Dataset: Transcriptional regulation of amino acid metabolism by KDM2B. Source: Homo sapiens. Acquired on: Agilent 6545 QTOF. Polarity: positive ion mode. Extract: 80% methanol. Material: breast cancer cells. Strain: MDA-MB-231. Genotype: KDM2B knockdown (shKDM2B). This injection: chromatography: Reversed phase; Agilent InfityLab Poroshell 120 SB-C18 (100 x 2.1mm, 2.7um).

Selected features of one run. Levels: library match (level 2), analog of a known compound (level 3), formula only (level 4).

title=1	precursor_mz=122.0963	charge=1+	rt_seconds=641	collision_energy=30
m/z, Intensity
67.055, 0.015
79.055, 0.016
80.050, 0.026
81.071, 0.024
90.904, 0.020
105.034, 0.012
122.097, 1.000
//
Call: Composition C8H12N+; not identified further. (p = 0.99).
Peak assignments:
67.055 C5H7+ loss of C3H5N
79.055 C6H7+ loss of C2H5N
80.050 C5H6N+ loss of C3H6
81.071 C6H9+ loss of C2H3N
122.097 C8H12N+ precursor

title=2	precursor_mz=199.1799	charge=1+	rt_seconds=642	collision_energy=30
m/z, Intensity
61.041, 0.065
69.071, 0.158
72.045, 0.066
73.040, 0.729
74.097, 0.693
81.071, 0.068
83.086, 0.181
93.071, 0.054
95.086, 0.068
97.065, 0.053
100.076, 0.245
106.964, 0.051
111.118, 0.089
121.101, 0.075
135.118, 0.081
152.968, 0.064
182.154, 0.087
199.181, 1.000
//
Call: C11H23N2O+; most likely C11H22N2O as [M+H]+. No structure assigned. (p = 0.91).
Peak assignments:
69.071 C5H9+ loss of C6H14N2O
72.045 C3H6NO+ loss of C8H17N
73.040 C2H5N2O+ loss of C9H18
74.097 C4H12N+ loss of C7H11NO
81.071 C6H9+ loss of C5H14N2O
83.086 C6H11+ loss of C5H12N2O
93.071 C7H9+ loss of C4H14N2O
95.086 C7H11+ loss of C4H12N2O
97.065 C6H9O+ loss of C5H14N2
100.076 C5H10NO+ loss of C6H13N
111.118 C8H15+ loss of C3H8N2O
121.101 C9H13+ loss of C2H10N2O
135.118 C10H15+ loss of CH8N2O
182.154 C11H20NO+ loss of NH3
199.181 C11H23N2O+ precursor
Possible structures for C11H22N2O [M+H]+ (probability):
3-cyclohexyl-1,1-diethylurea, CCN(CC)C(=O)NC1CCCCC1 10%
not listed 90%

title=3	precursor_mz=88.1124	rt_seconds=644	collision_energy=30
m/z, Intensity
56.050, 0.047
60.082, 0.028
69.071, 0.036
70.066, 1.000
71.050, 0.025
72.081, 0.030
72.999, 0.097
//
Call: Not annotated.

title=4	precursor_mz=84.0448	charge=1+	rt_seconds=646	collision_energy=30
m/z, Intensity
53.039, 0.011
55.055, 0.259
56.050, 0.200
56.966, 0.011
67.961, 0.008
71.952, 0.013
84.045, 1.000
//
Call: No confident match or formula.

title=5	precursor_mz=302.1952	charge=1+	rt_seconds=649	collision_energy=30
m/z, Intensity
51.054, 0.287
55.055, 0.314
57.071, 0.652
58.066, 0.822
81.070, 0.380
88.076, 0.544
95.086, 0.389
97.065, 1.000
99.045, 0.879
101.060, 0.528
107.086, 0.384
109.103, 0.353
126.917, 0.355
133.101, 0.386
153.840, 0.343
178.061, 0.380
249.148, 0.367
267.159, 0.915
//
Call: Composition C15H28NO5+; not identified further. (p = 0.97).
Peak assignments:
55.055 C4H7+
57.071 C4H9+
58.066 C3H8N+
81.070 C6H9+
88.076 C4H10NO+
95.086 C7H11+
97.065 C6H9O+
99.045 C5H7O2+
101.060 C5H9O2+
107.086 C8H11+ loss of C7H17NO5
109.103 C8H13+ loss of C7H15NO5
133.101 C10H13+ loss of C5H15NO5
267.159 C15H23O4+ loss of H2O + NH3

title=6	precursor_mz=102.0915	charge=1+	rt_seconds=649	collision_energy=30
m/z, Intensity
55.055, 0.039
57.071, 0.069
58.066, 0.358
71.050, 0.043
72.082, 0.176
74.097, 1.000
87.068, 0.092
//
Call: Composition C5H12NO+; not identified further. (p = 0.94).
Peak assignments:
57.071 C4H9+ loss of CH3NO
58.066 C3H8N+ loss of C2H4O
71.050 C4H7O+ loss of CH5N
72.082 C4H10N+ loss of CH2O
74.097 C4H12N+ loss of CO

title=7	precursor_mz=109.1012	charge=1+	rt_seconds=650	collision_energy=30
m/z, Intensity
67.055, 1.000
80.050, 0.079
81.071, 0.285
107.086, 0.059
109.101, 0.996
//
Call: Composition C8H13+; not identified further. (p = 0.99).
Peak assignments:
67.055 C5H7+ loss of C3H6
81.071 C6H9+ loss of C2H4
109.101 C8H13+ precursor

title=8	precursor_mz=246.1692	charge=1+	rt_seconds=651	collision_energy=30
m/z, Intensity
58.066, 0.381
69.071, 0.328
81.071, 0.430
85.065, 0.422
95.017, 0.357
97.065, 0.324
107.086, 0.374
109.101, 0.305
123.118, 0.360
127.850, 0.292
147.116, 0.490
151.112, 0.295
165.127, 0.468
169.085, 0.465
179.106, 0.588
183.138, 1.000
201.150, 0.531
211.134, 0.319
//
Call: Composition C12H24NO4+; not identified further. (p = 0.95).
Peak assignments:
69.071 C5H9+ loss of C7H15NO4
81.071 C6H9+ loss of C6H15NO4
85.065 C5H9O+ loss of C7H15NO3
97.065 C6H9O+ loss of C6H15NO3
107.086 C8H11+ loss of C4H13NO4
109.101 C8H13+ loss of C4H11NO4
123.118 C9H15+ loss of C3H9NO4
151.112 C10H15O+ loss of C2H9NO3
165.127 C11H17O+ loss of CH7NO3
183.138 C11H19O2+ loss of CH5NO2
201.150 C11H21O3+ loss of CH3NO
211.134 C12H19O3+ loss of H2O + NH3

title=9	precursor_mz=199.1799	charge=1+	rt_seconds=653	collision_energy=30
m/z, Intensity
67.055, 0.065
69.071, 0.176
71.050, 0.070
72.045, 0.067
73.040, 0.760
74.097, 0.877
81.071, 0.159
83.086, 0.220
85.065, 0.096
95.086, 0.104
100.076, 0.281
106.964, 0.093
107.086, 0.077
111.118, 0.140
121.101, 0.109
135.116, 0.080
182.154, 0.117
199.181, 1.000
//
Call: C11H23N2O+; most likely C11H22N2O as [M+H]+. No structure assigned. (p = 0.90).
Peak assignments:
67.055 C5H7+ loss of C6H16N2O
69.071 C5H9+ loss of C6H14N2O
71.050 C4H7O+ loss of C7H16N2
72.045 C3H6NO+ loss of C8H17N
73.040 C2H5N2O+ loss of C9H18
74.097 C4H12N+ loss of C7H11NO
81.071 C6H9+ loss of C5H14N2O
83.086 C6H11+ loss of C5H12N2O
85.065 C5H9O+ loss of C6H14N2
95.086 C7H11+ loss of C4H12N2O
100.076 C5H10NO+ loss of C6H13N
107.086 C8H11+ loss of C3H12N2O
111.118 C8H15+ loss of C3H8N2O
121.101 C9H13+ loss of C2H10N2O
182.154 C11H20NO+ loss of NH3
199.181 C11H23N2O+ precursor
Possible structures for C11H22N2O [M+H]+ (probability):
3-cyclohexyl-1,1-diethylurea, CCN(CC)C(=O)NC1CCCCC1 10%
not listed 90%

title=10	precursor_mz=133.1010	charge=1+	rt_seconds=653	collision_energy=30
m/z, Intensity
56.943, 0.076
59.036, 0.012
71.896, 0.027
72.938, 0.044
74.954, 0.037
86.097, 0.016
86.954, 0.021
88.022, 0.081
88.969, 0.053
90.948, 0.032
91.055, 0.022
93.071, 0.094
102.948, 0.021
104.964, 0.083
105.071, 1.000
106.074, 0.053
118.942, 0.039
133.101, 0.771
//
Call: Composition C10H13+; not identified further. (p = 0.99).
Peak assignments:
93.071 C7H9+ loss of C3H4
105.071 C8H9+ loss of C2H4
133.101 C10H13+ precursor

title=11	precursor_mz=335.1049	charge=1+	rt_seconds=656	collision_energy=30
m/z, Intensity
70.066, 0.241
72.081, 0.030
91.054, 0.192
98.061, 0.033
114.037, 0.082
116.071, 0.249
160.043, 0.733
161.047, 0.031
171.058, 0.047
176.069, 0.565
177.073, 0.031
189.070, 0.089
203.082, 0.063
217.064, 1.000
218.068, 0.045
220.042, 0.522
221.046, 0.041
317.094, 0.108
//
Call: [M+H]+ of Penicillin G (C16H18N2O4S); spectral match. OC(=O)C1N2C(=O)C(NC(=O)Cc3ccccc3)C2SC1(C)C. Compound class: Carboxylic acids and derivatives.
Peak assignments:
70.066 C4H8N+
72.081 C4H10N+ valine immonium
91.054 C7H7+ benzyl/tropylium
98.061 C5H8NO+
114.037 C5H8NS+
116.071 C5H10NO2+
160.043 C6H10NO2S+ loss of C10H9NO2
203.082 C11H11N2O2+ loss of C5H8O2S

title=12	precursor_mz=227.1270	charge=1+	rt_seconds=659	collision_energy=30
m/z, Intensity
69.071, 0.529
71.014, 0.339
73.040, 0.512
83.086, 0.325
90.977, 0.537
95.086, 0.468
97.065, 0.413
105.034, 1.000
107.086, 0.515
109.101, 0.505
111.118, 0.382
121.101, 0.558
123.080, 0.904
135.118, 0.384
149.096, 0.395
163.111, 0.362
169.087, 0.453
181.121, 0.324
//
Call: C12H19O4+; most likely C12H18O4 as [M+H]+. No structure assigned. (p = 0.96).
Peak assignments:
69.071 C5H9+ loss of C7H10O4
71.014 C3H3O2+ loss of C9H16O2
83.086 C6H11+ loss of C6H8O4
95.086 C7H11+ loss of C5H8O4
97.065 C6H9O+ loss of C6H10O3
105.034 C7H5O+ loss of C5H14O3
107.086 C8H11+ loss of C4H8O4
109.101 C8H13+ loss of C4H6O4
111.118 C8H15+ loss of C4H4O4
121.101 C9H13+ loss of C3H6O4
123.080 C8H11O+ loss of C4H8O3
135.118 C10H15+ loss of C2H4O4
149.096 C10H13O+ loss of C2H6O3
169.087 C9H13O3+ loss of C3H6O

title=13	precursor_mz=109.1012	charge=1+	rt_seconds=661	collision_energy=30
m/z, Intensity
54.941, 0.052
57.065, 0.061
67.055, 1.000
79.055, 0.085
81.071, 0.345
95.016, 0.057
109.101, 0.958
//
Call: Composition C8H13+; not identified further. (p = 1.00).
Peak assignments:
67.055 C5H7+ loss of C3H6
79.055 C6H7+ loss of C2H6
81.071 C6H9+ loss of C2H4
109.101 C8H13+ precursor

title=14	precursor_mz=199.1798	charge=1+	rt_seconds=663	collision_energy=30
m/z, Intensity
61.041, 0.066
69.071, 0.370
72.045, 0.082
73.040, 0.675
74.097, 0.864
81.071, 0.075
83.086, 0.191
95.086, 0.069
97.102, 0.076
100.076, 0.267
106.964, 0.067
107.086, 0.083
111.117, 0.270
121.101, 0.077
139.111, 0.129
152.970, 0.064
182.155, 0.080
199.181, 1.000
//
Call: C11H23N2O+; most likely C11H22N2O as [M+H]+. No structure assigned. (p = 0.91).
Peak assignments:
69.071 C5H9+ loss of C6H14N2O
72.045 C3H6NO+ loss of C8H17N
73.040 C2H5N2O+ loss of C9H18
74.097 C4H12N+ loss of C7H11NO
81.071 C6H9+ loss of C5H14N2O
83.086 C6H11+ loss of C5H12N2O
95.086 C7H11+ loss of C4H12N2O
97.102 C7H13+ loss of C4H10N2O
100.076 C5H10NO+ loss of C6H13N
107.086 C8H11+ loss of C3H12N2O
111.117 C8H15+ loss of C3H8N2O
121.101 C9H13+ loss of C2H10N2O
139.111 C9H15O+ loss of C2H8N2
182.155 C11H20NO+ loss of NH3
199.181 C11H23N2O+ precursor
Possible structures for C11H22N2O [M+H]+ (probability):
3-cyclohexyl-1,1-diethylurea, CCN(CC)C(=O)NC1CCCCC1 10%
not listed 90%

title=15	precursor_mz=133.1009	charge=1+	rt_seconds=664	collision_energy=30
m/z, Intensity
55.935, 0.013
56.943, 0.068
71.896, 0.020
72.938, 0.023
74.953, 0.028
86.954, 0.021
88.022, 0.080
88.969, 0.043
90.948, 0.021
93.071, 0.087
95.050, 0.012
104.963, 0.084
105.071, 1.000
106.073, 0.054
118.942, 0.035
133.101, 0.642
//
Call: Composition C10H13+; not identified further. (p = 0.99).
Peak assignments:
93.071 C7H9+ loss of C3H4
105.071 C8H9+ loss of C2H4
133.101 C10H13+ precursor

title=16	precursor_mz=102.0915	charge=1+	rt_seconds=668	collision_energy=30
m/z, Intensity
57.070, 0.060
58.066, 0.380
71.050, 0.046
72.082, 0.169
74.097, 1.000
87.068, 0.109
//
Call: Composition C5H12NO+; not identified further. (p = 0.94).
Peak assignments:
57.070 C4H9+ loss of CH3NO
58.066 C3H8N+ loss of C2H4O
71.050 C4H7O+ loss of CH5N
72.082 C4H10N+ loss of CH2O
74.097 C4H12N+ loss of CO

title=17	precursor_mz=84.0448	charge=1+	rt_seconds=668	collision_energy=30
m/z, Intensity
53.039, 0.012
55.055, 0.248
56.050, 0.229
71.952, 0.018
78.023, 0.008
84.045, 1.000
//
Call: Unknown.

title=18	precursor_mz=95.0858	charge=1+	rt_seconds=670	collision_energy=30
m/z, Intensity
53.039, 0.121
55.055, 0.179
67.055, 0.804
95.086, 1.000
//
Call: Composition C7H11+; not identified further. (p = 1.00).
Peak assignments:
53.039 C4H5+ loss of C3H6
55.055 C4H7+ loss of C3H4
67.055 C5H7+ loss of C2H4
95.086 C7H11+ precursor

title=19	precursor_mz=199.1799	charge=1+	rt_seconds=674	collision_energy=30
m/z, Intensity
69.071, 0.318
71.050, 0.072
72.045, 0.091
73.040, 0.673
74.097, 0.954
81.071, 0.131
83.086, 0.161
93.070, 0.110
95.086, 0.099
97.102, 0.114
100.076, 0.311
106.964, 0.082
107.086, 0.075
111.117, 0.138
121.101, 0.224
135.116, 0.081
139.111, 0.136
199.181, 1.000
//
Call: C11H23N2O+; most likely C11H22N2O as [M+H]+. No structure assigned. (p = 0.90).
Peak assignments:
69.071 C5H9+ loss of C6H14N2O
71.050 C4H7O+ loss of C7H16N2
72.045 C3H6NO+ loss of C8H17N
73.040 C2H5N2O+ loss of C9H18
74.097 C4H12N+ loss of C7H11NO
81.071 C6H9+ loss of C5H14N2O
83.086 C6H11+ loss of C5H12N2O
93.070 C7H9+ loss of C4H14N2O
95.086 C7H11+ loss of C4H12N2O
97.102 C7H13+ loss of C4H10N2O
100.076 C5H10NO+ loss of C6H13N
107.086 C8H11+ loss of C3H12N2O
111.117 C8H15+ loss of C3H8N2O
121.101 C9H13+ loss of C2H10N2O
199.181 C11H23N2O+ precursor
Possible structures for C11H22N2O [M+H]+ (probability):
3-cyclohexyl-1,1-diethylurea, CCN(CC)C(=O)NC1CCCCC1 10%
not listed 90%

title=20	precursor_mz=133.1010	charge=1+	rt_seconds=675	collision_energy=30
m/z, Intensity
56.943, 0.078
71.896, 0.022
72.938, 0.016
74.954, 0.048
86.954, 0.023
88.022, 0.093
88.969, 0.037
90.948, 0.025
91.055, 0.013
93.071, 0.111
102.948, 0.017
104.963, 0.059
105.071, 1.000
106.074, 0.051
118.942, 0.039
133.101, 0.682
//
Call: Composition C10H13+; not identified further. (p = 0.99).
Peak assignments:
93.071 C7H9+ loss of C3H4
105.071 C8H9+ loss of C2H4
133.101 C10H13+ precursor
